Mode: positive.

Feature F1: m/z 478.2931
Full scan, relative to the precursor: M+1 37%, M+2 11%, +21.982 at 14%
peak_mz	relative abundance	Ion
337.2738	100	C21H37O3+ loss of C2H8NO4P
338.2723	36
62.0608	32	C2H8NO+
277.8975	32
404.7616	26
239.1448	26	C17H19O+
74.0104	23
149.0220	23
81.0705	23	C6H9+
-> Lipid: LPE 18:2 (C23H44NO7P, [M+H]+). Double-bond position and branching are not determined. RT 720 s. Energy setting: 30.

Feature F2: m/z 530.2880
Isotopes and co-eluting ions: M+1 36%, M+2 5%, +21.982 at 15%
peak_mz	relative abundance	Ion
103.0396	100	C4H7O3+
57.0343	29	C3H5O+
157.0499	22	C7H9O4+
95.0859	17	C7H11+
389.2691	17	C24H37O4+ loss of C2H8NO4P
91.0549	16	C7H7+
81.0707	15	C6H9+
119.0859	14	C9H11+
133.1012	12	C10H13+
93.0706	12	C7H9+
105.0705	10	C8H9+
269.2264	9	C20H29+
67.0551	9	C5H7+
131.0854	7	C10H11+
203.1806	7	C15H23+
157.1012	6	C12H13+
79.0552	6	C6H7+
171.1172	6	C13H15+
-> Ion formula C26H45NO8P+; adduct and structure open. Class: Glycerophospholipids. Estimated probability 0.92. RT 720 s. Energy setting: 30.

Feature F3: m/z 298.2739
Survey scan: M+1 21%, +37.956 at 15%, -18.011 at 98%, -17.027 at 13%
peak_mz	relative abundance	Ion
95.0860	100	C7H11+
81.0706	95	C6H9+
69.0706	78	C5H9+
97.1020	74	C7H13+
109.1018	71	C8H13+ loss of C10H23NO2
83.0860	66	C6H11+
245.2261	52
121.1018	47	C9H13+ loss of C9H23NO2
123.1174	42	C9H15+ loss of C9H21NO2
57.0708	41	C4H9+
161.1323	34	C12H17+ loss of C6H19NO2
147.1164	32	C11H15+ loss of C7H21NO2
119.0858	32	C9H11+ loss of C9H25NO2
106.0659	31	C7H8N+ loss of C11H28O2
71.0862	30	C5H11+
172.9522	30
173.1172	30
133.1012	29	C10H13+ loss of C8H23NO2
-> Ion formula C18H36NO2+; adduct and structure open. Estimated probability 1.00. RT 613 s. Energy setting: 30.

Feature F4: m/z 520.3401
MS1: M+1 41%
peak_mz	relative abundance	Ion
184.0736	100	C5H15NO4P+
104.1076	70	C5H14NO+
89.0603	15
133.0861	10
86.0972	9	C5H12N+
320.0438	5
52.0172	4
-> Fragments are those of a lysophosphatidylcholine. Mass fits LPC 18:2, C26H50NO7P, as [M+H]+. Double-bond position and branching are not determined. RT 693 s. Energy setting: 30.

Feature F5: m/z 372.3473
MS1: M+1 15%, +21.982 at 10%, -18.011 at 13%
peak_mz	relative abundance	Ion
97.1019	100	C7H13+
83.0865	94	C6H11+
69.0707	78	C5H9+
111.1174	66	C8H15+
95.0861	60	C7H11+
71.0861	54	C5H11+
248.9006	54
81.0705	49	C6H9+
109.1018	41	C8H13+
266.9107	35
57.0706	34	C4H9+
67.0550	31	C5H7+
125.1326	30	C9H17+
123.1170	30	C9H15+
193.1592	26	C13H21O+ loss of C9H25NO2
163.1488	21	C12H19+
319.2988	21
90.9772	20
-> Ion formula C22H46NO3+; adduct and structure open. Estimated probability 0.99. RT 654 s. Energy setting: 30.

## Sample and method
Study organism: Reticulitermes speratus
Acquired on: Q Exactive
Sample: tissue: Soldier midgut content; isolate: SMC_MT552; organism: Reticulitermes speratus
